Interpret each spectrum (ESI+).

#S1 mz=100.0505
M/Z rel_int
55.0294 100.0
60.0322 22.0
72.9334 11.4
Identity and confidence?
Ion C3H6N3O+, likely [M+H]+ of C3H5N3O; structure open. Confidence 0.98. Eluted at 0.8 min.
Assigned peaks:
- 55.0294 = C2H3N2+ loss of CH3NO
Chance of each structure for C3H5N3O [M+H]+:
- cyacetacide, N#CCC(=O)NN, p=0.34
- something else, p=0.66

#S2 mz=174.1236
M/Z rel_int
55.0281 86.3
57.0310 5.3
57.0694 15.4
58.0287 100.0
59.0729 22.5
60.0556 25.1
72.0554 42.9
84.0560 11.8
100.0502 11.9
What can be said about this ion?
Ion C7H16N3O2+, likely [M+H]+ of C7H15N3O2; structure open. Confidence 0.94. Eluted at 0.8 min.
Assigned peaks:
- 100.0502 = C3H6N3O+ loss of C4H10O
- 84.0560 = C3H6N3+ loss of C4H10O2
- 58.0287 = C2H4NO+
- 57.0694 = C4H9+
- 55.0281 = C2H3N2+
Chance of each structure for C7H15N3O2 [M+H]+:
- butyl 2-(diaminomethylideneamino)acetate, CCCCOC(=O)CN=C(N)N, p=0.30
- tert-butyl 2-(diaminomethylideneamino)acetate, CC(C)(C)OC(=O)CN=C(N)N, p=0.29
- something else, p=0.41

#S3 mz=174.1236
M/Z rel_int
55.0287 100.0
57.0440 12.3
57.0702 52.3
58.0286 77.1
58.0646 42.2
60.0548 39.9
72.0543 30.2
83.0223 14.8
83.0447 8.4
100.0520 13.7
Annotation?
Ion C7H16N3O2+, likely [M+H]+ of C7H15N3O2; structure open. Confidence 0.94. Eluted at 0.8 min.
Assigned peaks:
- 58.0646 = C3H8N+
- 58.0286 = C2H4NO+
- 57.0702 = C4H9+
- 57.0440 = C2H5N2+
- 55.0287 = C2H3N2+
Chance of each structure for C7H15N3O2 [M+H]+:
- butyl 2-(diaminomethylideneamino)acetate, CCCCOC(=O)CN=C(N)N, p=0.30
- tert-butyl 2-(diaminomethylideneamino)acetate, CC(C)(C)OC(=O)CN=C(N)N, p=0.29
- something else, p=0.41

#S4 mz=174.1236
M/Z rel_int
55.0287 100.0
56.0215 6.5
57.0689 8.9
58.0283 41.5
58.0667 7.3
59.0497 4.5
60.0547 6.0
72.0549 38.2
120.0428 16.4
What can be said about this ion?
Ion C7H16N3O2+, likely [M+H]+ of C7H15N3O2; structure open. Confidence 0.95. Eluted at 0.8 min.
Assigned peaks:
- 59.0497 = C3H7O+
- 58.0283 = C2H4NO+
- 57.0689 = C4H9+
- 55.0287 = C2H3N2+
Chance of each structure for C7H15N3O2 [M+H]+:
- butyl 2-(diaminomethylideneamino)acetate, CCCCOC(=O)CN=C(N)N, p=0.30
- tert-butyl 2-(diaminomethylideneamino)acetate, CC(C)(C)OC(=O)CN=C(N)N, p=0.29
- something else, p=0.41

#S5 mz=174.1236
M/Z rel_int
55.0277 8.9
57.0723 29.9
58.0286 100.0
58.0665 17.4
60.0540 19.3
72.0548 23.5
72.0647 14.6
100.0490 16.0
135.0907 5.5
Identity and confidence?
Ion C7H16N3O2+, likely [M+H]+ of C7H15N3O2; structure open. Confidence 0.92. Eluted at 0.8 min.
Assigned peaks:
- 100.0490 = C3H6N3O+ loss of C4H10O
- 58.0665 = C3H8N+
- 58.0286 = C2H4NO+
- 55.0277 = C2H3N2+
Chance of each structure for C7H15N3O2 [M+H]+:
- butyl 2-(diaminomethylideneamino)acetate, CCCCOC(=O)CN=C(N)N, p=0.30
- tert-butyl 2-(diaminomethylideneamino)acetate, CC(C)(C)OC(=O)CN=C(N)N, p=0.29
- something else, p=0.41

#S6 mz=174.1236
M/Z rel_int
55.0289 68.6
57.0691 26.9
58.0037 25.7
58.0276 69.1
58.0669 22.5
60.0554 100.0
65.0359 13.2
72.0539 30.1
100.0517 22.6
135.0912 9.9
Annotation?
Ion C7H16N3O2+, likely [M+H]+ of C7H15N3O2; structure open. Confidence 0.92. Eluted at 0.9 min.
Assigned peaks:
- 58.0276 = C2H4NO+
- 57.0691 = C4H9+
- 55.0289 = C2H3N2+
Chance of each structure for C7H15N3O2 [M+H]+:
- butyl 2-(diaminomethylideneamino)acetate, CCCCOC(=O)CN=C(N)N, p=0.30
- tert-butyl 2-(diaminomethylideneamino)acetate, CC(C)(C)OC(=O)CN=C(N)N, p=0.29
- something else, p=0.41

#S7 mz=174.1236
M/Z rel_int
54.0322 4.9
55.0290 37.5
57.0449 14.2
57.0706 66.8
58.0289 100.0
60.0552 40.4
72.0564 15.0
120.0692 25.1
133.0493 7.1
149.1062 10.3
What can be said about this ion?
Ion C7H16N3O2+, likely [M+H]+ of C7H15N3O2; structure open. Confidence 0.90. Eluted at 0.9 min.
Assigned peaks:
- 58.0289 = C2H4NO+
- 57.0706 = C4H9+
- 57.0449 = C2H5N2+
- 55.0290 = C2H3N2+
Chance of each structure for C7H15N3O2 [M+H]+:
- butyl 2-(diaminomethylideneamino)acetate, CCCCOC(=O)CN=C(N)N, p=0.30
- tert-butyl 2-(diaminomethylideneamino)acetate, CC(C)(C)OC(=O)CN=C(N)N, p=0.29
- something else, p=0.41

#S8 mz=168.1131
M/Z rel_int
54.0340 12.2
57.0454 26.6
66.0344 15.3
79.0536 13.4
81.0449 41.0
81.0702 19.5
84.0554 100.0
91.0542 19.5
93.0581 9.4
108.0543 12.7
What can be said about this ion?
Ion C8H14N3O+, likely [M+H]+ of C8H13N3O; structure open. Confidence 0.96. Eluted at 1.0 min.
Assigned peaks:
- 108.0543 = C5H6N3+ loss of C3H8O
- 91.0542 = C7H7+ loss of CH7N3O
- 84.0554 = C3H6N3+ loss of C5H8O
- 81.0702 = C6H9+ loss of C2H5N3O
- 81.0449 = C4H5N2+ loss of C4H9NO
- 79.0536 = C6H7+ loss of C2H7N3O
- 66.0344 = C4H4N+
- 57.0454 = C2H5N2+
- 54.0340 = C3H4N+
Chance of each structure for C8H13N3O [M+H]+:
- CC(C)CC(=O)c1cnc(N)[nH]1 (in silico), p=0.12
- something else, p=0.88

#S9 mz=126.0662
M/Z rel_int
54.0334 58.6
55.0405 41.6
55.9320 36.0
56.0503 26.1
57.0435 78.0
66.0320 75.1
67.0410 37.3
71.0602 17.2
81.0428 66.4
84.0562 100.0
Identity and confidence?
Ion C5H8N3O+, likely [M+H]+ of C5H7N3O; structure open. Confidence 0.93. Eluted at 1.0 min.
Assigned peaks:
- 84.0562 = C3H6N3+ loss of C2H2O
- 71.0602 = C3H7N2+ loss of C2HNO
- 57.0435 = C2H5N2+ loss of C3H3NO
- 56.0503 = C3H6N+ loss of C2H2N2O
- 54.0334 = C3H4N+ loss of C2H4N2O

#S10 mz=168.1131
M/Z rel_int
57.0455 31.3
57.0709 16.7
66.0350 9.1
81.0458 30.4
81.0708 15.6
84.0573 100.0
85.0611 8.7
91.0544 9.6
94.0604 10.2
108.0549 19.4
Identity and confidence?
Ion C8H14N3O+, likely [M+H]+ of C8H13N3O; structure open. Confidence 0.97. Eluted at 1.0 min.
Assigned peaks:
- 108.0549 = C5H6N3+ loss of C3H8O
- 91.0544 = C7H7+ loss of CH7N3O
- 81.0708 = C6H9+ loss of C2H5N3O
- 81.0458 = C4H5N2+ loss of C4H9NO
- 66.0350 = C4H4N+
- 57.0709 = C4H9+
- 57.0455 = C2H5N2+
Chance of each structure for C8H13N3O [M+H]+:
- CC(C)CC(=O)c1cnc(N)[nH]1 (in silico), p=0.12
- something else, p=0.88

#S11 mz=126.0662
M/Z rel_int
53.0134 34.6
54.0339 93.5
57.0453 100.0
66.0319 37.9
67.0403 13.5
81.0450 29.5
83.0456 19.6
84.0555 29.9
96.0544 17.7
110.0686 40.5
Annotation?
Ion C5H8N3O+, likely [M+H]+ of C5H7N3O; structure open. Confidence 0.95. Eluted at 1.0 min.
Assigned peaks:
- 96.0544 = C4H6N3+ loss of CH2O
- 84.0555 = C3H6N3+ loss of C2H2O
- 81.0450 = C4H5N2+ loss of CH3NO
- 57.0453 = C2H5N2+ loss of C3H3NO
- 54.0339 = C3H4N+ loss of C2H4N2O
- 53.0134 = C2HN2+ loss of C3H7NO
Chance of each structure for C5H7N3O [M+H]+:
- 5-methylcytosine, Cc1cnc(=O)[nH]c1N, p=0.22
- 6-(methylamino)-1H-pyrimidin-2-one, CNc1ccnc(O)n1, p=0.10
- 1-(1-aminoimidazol-2-yl)ethanone, CC(=O)c1nccn1N, p=0.04
- something else, p=0.64

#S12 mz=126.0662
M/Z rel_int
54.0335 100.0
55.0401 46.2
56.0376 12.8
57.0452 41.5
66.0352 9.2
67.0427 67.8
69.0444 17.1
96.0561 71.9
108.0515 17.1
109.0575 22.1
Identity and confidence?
Ion C5H8N3O+, likely [M+H]+ of C5H7N3O; structure open. Confidence 0.94. Eluted at 1.0 min.
Assigned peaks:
- 96.0561 = C4H6N3+ loss of CH2O
- 66.0352 = C4H4N+ loss of CH4N2O
- 57.0452 = C2H5N2+ loss of C3H3NO
- 54.0335 = C3H4N+ loss of C2H4N2O

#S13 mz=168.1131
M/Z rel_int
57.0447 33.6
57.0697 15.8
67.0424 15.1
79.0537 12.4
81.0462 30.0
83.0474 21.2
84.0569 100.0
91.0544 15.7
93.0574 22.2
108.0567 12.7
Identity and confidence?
Ion C8H14N3O+, likely [M+H]+ of C8H13N3O; structure open. Confidence 0.96. Eluted at 1.0 min.
Assigned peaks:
- 91.0544 = C7H7+ loss of CH7N3O
- 79.0537 = C6H7+ loss of C2H7N3O
- 57.0697 = C4H9+
- 57.0447 = C2H5N2+
Chance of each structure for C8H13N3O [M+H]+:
- CC(C)CC(=O)c1cnc(N)[nH]1 (in silico), p=0.12
- something else, p=0.88

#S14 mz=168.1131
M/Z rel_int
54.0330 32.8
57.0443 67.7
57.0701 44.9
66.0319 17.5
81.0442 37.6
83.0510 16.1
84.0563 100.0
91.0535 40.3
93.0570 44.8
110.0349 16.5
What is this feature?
Ion C8H14N3O+, likely [M+H]+ of C8H13N3O; structure open. Confidence 0.96. Eluted at 1.0 min.
Assigned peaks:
- 110.0349 = C4H4N3O+ loss of C4H10
- 91.0535 = C7H7+ loss of CH7N3O
- 84.0563 = C3H6N3+ loss of C5H8O
- 81.0442 = C4H5N2+ loss of C4H9NO
- 57.0701 = C4H9+
- 57.0443 = C2H5N2+
- 54.0330 = C3H4N+
Chance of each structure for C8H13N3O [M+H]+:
- CC(C)CC(=O)c1cnc(N)[nH]1 (in silico), p=0.12
- something else, p=0.88

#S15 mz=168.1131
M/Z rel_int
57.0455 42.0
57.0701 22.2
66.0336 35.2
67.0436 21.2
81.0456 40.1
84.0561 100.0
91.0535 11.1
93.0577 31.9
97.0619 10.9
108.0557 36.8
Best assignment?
Ion C8H14N3O+, likely [M+H]+ of C8H13N3O; structure open. Confidence 0.97. Eluted at 1.0 min.
Assigned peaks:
- 108.0557 = C5H6N3+ loss of C3H8O
- 91.0535 = C7H7+ loss of CH7N3O
- 84.0561 = C3H6N3+ loss of C5H8O
- 81.0456 = C4H5N2+ loss of C4H9NO
- 66.0336 = C4H4N+
- 57.0701 = C4H9+
- 57.0455 = C2H5N2+
Chance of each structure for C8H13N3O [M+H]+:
- CC(C)CC(=O)c1cnc(N)[nH]1 (in silico), p=0.12
- something else, p=0.88

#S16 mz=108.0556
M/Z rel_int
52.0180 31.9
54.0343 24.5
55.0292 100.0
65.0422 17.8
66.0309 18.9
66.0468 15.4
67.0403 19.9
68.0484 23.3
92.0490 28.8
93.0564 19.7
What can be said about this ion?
Ion C5H6N3+, likely [M+H]+ of C5H5N3; structure open. Confidence 0.93. Eluted at 1.0 min.
Assigned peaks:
- 68.0484 = C4H6N+ loss of CN2
- 55.0292 = C2H3N2+ loss of C3H3N
- 54.0343 = C3H4N+ loss of C2H2N2
- 52.0180 = C3H2N+ loss of C2H4N2

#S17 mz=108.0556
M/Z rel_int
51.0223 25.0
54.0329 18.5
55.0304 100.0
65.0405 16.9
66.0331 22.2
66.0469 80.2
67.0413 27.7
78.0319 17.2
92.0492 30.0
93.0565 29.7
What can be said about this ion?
The ion is C5H6N3+. Confidence 0.98. Eluted at 1.1 min.
Assigned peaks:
- 66.0331 = C4H4N+ loss of CH2N2
- 55.0304 = C2H3N2+ loss of C3H3N
- 54.0329 = C3H4N+ loss of C2H2N2
- 51.0223 = C4H3+ loss of CH3N3

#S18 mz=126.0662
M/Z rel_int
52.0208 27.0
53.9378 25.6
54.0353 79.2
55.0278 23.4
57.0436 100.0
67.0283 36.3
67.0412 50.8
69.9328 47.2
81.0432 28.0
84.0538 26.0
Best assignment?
Ion C5H8N3O+, likely [M+H]+ of C5H7N3O; structure open. Confidence 0.96. Eluted at 1.1 min.
Assigned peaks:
- 81.0432 = C4H5N2+ loss of CH3NO
- 67.0283 = C3H3N2+ loss of C2H5NO
- 57.0436 = C2H5N2+ loss of C3H3NO
- 55.0278 = C2H3N2+ loss of C3H5NO
Chance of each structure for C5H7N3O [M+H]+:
- 5-methylcytosine, Cc1cnc(=O)[nH]c1N, p=0.13
- 1-(5-amino-1H-imidazol-2-yl)ethanone, CC(=O)c1ncc(N)[nH]1, p=0.08
- 1-(1-aminoimidazol-2-yl)ethanone, CC(=O)c1nccn1N, p=0.07
- something else, p=0.72

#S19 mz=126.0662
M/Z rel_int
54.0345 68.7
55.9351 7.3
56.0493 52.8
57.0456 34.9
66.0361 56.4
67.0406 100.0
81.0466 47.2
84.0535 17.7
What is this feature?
Ion C5H8N3O+, likely [M+H]+ of C5H7N3O; structure open. Confidence 0.95. Eluted at 1.1 min.
Assigned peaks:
- 57.0456 = C2H5N2+ loss of C3H3NO
- 56.0493 = C3H6N+ loss of C2H2N2O
- 54.0345 = C3H4N+ loss of C2H4N2O

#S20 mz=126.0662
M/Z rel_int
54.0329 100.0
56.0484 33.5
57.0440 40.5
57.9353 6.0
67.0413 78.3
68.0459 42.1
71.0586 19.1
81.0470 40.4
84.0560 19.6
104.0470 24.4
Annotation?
Ion C5H8N3O+, likely [M+H]+ of C5H7N3O; structure open. Confidence 0.95. Eluted at 1.1 min.
Assigned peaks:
- 84.0560 = C3H6N3+ loss of C2H2O
- 57.0440 = C2H5N2+ loss of C3H3NO
- 56.0484 = C3H6N+ loss of C2H2N2O
- 54.0329 = C3H4N+ loss of C2H4N2O

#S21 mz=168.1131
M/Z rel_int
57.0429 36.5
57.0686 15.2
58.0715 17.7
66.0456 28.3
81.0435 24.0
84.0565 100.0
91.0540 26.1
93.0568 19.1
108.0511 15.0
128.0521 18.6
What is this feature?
Ion C8H14N3O+, likely [M+H]+ of C8H13N3O; structure open. Confidence 0.95. Eluted at 1.1 min.
Assigned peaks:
- 91.0540 = C7H7+ loss of CH7N3O
- 84.0565 = C3H6N3+ loss of C5H8O
- 81.0435 = C4H5N2+ loss of C4H9NO
- 57.0686 = C4H9+
Chance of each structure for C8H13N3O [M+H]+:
- CC(C)CC(=O)c1cnc(N)[nH]1 (in silico), p=0.12
- something else, p=0.88

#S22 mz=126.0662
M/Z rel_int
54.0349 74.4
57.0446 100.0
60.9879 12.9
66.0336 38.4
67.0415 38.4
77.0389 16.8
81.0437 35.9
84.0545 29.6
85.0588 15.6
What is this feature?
Ion C5H8N3O+, likely [M+H]+ of C5H7N3O; structure open. Confidence 0.94. Eluted at 1.1 min.
Assigned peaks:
- 84.0545 = C3H6N3+ loss of C2H2O
- 81.0437 = C4H5N2+ loss of CH3NO
- 66.0336 = C4H4N+ loss of CH4N2O
- 57.0446 = C2H5N2+ loss of C3H3NO
- 54.0349 = C3H4N+ loss of C2H4N2O

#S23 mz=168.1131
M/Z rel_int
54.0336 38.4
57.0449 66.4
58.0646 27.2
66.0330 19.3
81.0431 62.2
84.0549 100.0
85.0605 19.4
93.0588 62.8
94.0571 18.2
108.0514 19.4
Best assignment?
Ion C8H14N3O+, likely [M+H]+ of C8H13N3O; structure open. Confidence 0.95. Eluted at 1.1 min.
Assigned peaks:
- 84.0549 = C3H6N3+ loss of C5H8O
- 81.0431 = C4H5N2+ loss of C4H9NO
- 66.0330 = C4H4N+
- 58.0646 = C3H8N+
- 57.0449 = C2H5N2+
- 54.0336 = C3H4N+
Chance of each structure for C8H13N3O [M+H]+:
- CC(C)CC(=O)c1cnc(N)[nH]1 (in silico), p=0.12
- something else, p=0.88

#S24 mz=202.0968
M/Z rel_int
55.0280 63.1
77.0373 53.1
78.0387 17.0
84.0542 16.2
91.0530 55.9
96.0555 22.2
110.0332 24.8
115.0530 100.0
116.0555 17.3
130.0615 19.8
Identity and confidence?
The ion is C11H12N3O+. Confidence 0.98. Eluted at 1.2 min.
Assigned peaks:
- 115.0530 = C9H7+ loss of C2H5N3O
- 110.0332 = C4H4N3O+ loss of C7H8
- 96.0555 = C4H6N3+
- 91.0530 = C7H7+
- 84.0542 = C3H6N3+
- 77.0373 = C6H5+
- 55.0280 = C2H3N2+

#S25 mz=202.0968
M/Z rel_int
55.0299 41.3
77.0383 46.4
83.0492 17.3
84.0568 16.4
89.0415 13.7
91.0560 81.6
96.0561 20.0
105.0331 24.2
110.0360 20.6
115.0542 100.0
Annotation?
The ion is C11H12N3O+. Confidence 0.98. Eluted at 1.2 min.
Assigned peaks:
- 115.0542 = C9H7+ loss of C2H5N3O
- 110.0360 = C4H4N3O+ loss of C7H8
- 105.0331 = C7H5O+ loss of C4H7N3
- 96.0561 = C4H6N3+
- 83.0492 = C5H7O+
- 77.0383 = C6H5+
- 55.0299 = C2H3N2+

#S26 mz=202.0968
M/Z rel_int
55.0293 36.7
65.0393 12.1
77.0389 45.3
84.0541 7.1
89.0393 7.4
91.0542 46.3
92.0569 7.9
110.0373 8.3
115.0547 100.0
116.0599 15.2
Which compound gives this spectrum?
The ion is C11H12N3O+. Confidence 0.98. Eluted at 1.2 min.
Assigned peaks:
- 115.0547 = C9H7+ loss of C2H5N3O
- 91.0542 = C7H7+
- 89.0393 = C7H5+
- 84.0541 = C3H6N3+
- 77.0389 = C6H5+
- 65.0393 = C5H5+
- 55.0293 = C2H3N2+

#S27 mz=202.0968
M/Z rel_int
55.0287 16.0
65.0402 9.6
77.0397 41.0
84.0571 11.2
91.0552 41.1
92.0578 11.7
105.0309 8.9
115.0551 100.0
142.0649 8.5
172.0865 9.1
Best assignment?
The ion is C11H12N3O+. Confidence 0.98. Eluted at 1.2 min.
Assigned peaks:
- 172.0865 = C10H10N3+ loss of CH2O
- 142.0649 = C10H8N+ loss of CH4N2O
- 115.0551 = C9H7+ loss of C2H5N3O
- 91.0552 = C7H7+
- 77.0397 = C6H5+
- 55.0287 = C2H3N2+

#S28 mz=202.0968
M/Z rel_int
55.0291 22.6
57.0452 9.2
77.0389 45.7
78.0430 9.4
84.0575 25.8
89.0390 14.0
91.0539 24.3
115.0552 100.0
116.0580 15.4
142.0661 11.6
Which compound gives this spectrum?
The ion is C11H12N3O+. Confidence 0.98. Eluted at 1.2 min.
Assigned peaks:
- 142.0661 = C10H8N+ loss of CH4N2O
- 115.0552 = C9H7+ loss of C2H5N3O
- 91.0539 = C7H7+
- 89.0390 = C7H5+
- 77.0389 = C6H5+
- 57.0452 = C2H5N2+
- 55.0291 = C2H3N2+

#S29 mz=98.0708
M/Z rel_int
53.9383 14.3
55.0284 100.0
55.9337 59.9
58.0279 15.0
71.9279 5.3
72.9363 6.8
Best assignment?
Ion C4H8N3+, likely [M+H]+ of C4H7N3; structure open. Confidence 0.97. Eluted at 1.3 min.
Assigned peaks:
- 55.0284 = C2H3N2+ loss of C2H5N

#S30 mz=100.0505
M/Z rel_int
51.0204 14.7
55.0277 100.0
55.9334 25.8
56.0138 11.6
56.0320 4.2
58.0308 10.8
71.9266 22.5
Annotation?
The ion is C3H6N3O+. Possibly formed in the source. Confidence 1.00. Eluted at 1.4 min.
Assigned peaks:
- 56.0138 = C2H2NO+ loss of CH4N2
- 55.0277 = C2H3N2+ loss of CH3NO

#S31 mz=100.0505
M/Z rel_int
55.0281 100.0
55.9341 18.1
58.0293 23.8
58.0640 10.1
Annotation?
The ion is C3H6N3O+. Possibly formed in the source. Confidence 1.00. Eluted at 1.5 min.
Assigned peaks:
- 58.0293 = C2H4NO+ loss of CH2N2
- 55.0281 = C2H3N2+ loss of CH3NO

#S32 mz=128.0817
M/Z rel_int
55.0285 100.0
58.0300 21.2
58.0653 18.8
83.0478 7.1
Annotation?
Ion C5H10N3O+, likely [M+H]+ of C5H9N3O; structure open. Confidence 0.91. Eluted at 1.5 min.
Assigned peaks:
- 58.0653 = C3H8N+ loss of C2H2N2O
- 58.0300 = C2H4NO+ loss of C3H6N2
- 55.0285 = C2H3N2+ loss of C3H7NO

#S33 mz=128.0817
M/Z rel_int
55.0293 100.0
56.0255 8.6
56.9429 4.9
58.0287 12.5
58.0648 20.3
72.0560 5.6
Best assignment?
Ion C5H10N3O+, likely [M+H]+ of C5H9N3O; structure open. Confidence 0.90. Eluted at 1.5 min.
Assigned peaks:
- 58.0648 = C3H8N+ loss of C2H2N2O
- 58.0287 = C2H4NO+ loss of C3H6N2
- 55.0293 = C2H3N2+ loss of C3H7NO

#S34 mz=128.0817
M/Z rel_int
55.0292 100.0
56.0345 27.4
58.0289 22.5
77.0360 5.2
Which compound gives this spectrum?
Ion C5H10N3O+, likely [M+H]+ of C5H9N3O; structure open. Confidence 0.92. Eluted at 1.5 min.
Assigned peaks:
- 58.0289 = C2H4NO+ loss of C3H6N2
- 55.0292 = C2H3N2+ loss of C3H7NO

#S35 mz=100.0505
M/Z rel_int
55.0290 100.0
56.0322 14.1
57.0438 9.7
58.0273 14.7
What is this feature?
The ion is C3H6N3O+. Possibly formed in the source. Confidence 0.99. Eluted at 1.5 min.
Assigned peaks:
- 58.0273 = C2H4NO+ loss of CH2N2
- 57.0438 = C2H5N2+ loss of HNCO
- 55.0290 = C2H3N2+ loss of CH3NO

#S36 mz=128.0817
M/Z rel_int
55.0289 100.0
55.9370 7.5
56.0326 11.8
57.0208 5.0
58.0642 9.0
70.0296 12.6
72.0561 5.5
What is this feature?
Ion C5H10N3O+, likely [M+H]+ of C5H9N3O; structure open. Confidence 0.90. Eluted at 1.5 min.
Assigned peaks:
- 70.0296 = C3H4NO+ loss of C2H6N2
- 58.0642 = C3H8N+ loss of C2H2N2O
- 55.0289 = C2H3N2+ loss of C3H7NO

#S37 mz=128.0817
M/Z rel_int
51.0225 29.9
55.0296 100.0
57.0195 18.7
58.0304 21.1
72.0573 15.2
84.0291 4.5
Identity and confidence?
Ion C5H10N3O+, likely [M+H]+ of C5H9N3O; structure open. Confidence 0.91. Eluted at 1.5 min.
Assigned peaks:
- 55.0296 = C2H3N2+ loss of C3H7NO
- 51.0225 = C4H3+ loss of CH7N3O

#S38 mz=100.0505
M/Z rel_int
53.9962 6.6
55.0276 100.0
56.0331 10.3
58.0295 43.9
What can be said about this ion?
The ion is C3H6N3O+. Possibly formed in the source. Confidence 0.99. Eluted at 1.5 min.
Assigned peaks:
- 58.0295 = C2H4NO+ loss of CH2N2
- 55.0276 = C2H3N2+ loss of CH3NO
- 53.9962 = C2NO+ loss of CH6N2

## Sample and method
Study organism: Marine sponges, algae and tunicates
Study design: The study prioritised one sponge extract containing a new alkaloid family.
Extract: n-BuOH partition of EtOH extract
Method: UPLC-QTOF MS/MS, Agilent 6545
Material: marine sponge n-BuOH extract
Dataset: Marine Specimens Lab
